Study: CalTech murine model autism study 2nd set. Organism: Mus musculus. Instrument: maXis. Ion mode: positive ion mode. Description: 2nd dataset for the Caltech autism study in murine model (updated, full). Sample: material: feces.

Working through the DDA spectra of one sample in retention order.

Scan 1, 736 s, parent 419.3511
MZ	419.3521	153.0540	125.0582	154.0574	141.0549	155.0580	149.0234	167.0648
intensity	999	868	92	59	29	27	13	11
Likely formula C27H46O3 ([M+H]+, ion C27H47O3+).
Chance of each structure for C27H46O3 [M+H]+: CCCCCCCCCCCCCCCCCCCCC1=CC(=O)C=C(OC)C1=O (in silico): 0.08; COc1c(O)cc(O)cc1CCC(C)CCCC(C)CCCC(C)CCC=C(C)C: 0.04; something else: 0.88
Peak formulas, by exact mass: 125.0582 = C7H9O2+; 153.0540 = C8H9O3+; 419.3521 = precursor

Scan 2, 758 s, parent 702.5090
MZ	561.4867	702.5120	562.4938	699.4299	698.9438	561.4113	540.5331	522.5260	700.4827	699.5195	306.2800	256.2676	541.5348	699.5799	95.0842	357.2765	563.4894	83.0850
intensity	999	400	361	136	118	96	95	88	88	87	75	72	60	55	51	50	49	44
[M+H]+ of PE 33:2, C38H72NO8P (rule-based lipid annotation).
Peak formulas, by exact mass: 83.0850 = C6H11+; 95.0842 = C7H11+; 306.2800 = C20H36NO+; 357.2765 = C24H37O2+; 540.5331 = C34H70NO3+ (loss of C4H3O5P); 561.4867 = C36H65O4+ (loss of C2H8NO4P); 562.4938 = C32H69NO4P+ (loss of C6H4O4); 702.5120 = precursor

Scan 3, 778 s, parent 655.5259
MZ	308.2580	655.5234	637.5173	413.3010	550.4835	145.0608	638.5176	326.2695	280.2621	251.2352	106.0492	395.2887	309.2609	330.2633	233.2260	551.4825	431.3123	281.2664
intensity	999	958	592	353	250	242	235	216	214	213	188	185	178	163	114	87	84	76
Likely formula C37H70N2O7 ([M+H]+, ion C37H71N2O7+). Class: Carboxylic acids and derivatives.
Chance of each structure for C37H70N2O7 [M+H]+: CC(C)CCCCCCCCCCCC(=O)OC(CCCCCCCCCCCC(C)C)CC(=O)NCC(=O)NC(CO)C(=O)O: 0.49; NAGlySer 15:0/17:0, CCCCCCCCCCCCCCC(=O)OC(CCCCCCCC)CCCCCCCC(=O)NCC(=O)NC(CO)C(=O)O: 0.05; something else: 0.46
Peak formulas, by exact mass: 106.0492 = C3H8NO3+; 145.0608 = C5H9N2O3+; 233.2260 = C17H29+; 251.2352 = C17H31O+; 280.2621 = C18H34NO+; 308.2580 = C19H34NO2+; 326.2695 = C19H36NO3+; 330.2633 = C18H36NO4+; 395.2887 = C22H39N2O4+; 413.3010 = C22H41N2O5+; 431.3123 = C22H43N2O6+; 550.4835 = C34H64NO4+ (loss of C3H7NO3); 637.5173 = C37H69N2O6+ (loss of H2O); 638.5176 = C37H70N2O6+•; 655.5234 = precursor

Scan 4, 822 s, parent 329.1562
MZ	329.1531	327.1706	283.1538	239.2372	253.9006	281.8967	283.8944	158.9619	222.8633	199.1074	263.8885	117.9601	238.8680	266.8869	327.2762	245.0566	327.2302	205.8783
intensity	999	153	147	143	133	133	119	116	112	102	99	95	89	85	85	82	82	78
No confident match or formula.

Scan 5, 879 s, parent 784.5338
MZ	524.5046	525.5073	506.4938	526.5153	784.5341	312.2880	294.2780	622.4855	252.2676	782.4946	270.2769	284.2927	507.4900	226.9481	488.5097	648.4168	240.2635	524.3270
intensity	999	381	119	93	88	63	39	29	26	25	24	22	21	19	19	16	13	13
Likely formula C39H78NO12P ([M+H]+, ion C39H79NO12P+). Class: Sphingolipids.
Peak formulas, by exact mass: 312.2880 = C19H38NO2+; 506.4938 = C33H64NO2+; 524.5046 = C33H66NO3+; 526.5153 = C33H68NO3+; 784.5341 = precursor

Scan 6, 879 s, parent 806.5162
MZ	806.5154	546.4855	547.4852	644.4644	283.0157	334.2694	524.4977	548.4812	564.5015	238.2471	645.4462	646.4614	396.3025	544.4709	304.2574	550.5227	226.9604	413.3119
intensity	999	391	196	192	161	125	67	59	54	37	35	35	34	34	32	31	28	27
Lipid PI-Cer 33:0;O3 (C39H78NO12P, [M+Na]+); chains and positions are not fixed. This ion alone may not settle the call.
Peak formulas, by exact mass: 334.2694 = C19H37NNaO2+; 524.4977 = C33H66NO3+; 544.4709 = C33H63NNaO3+; 806.5154 = precursor
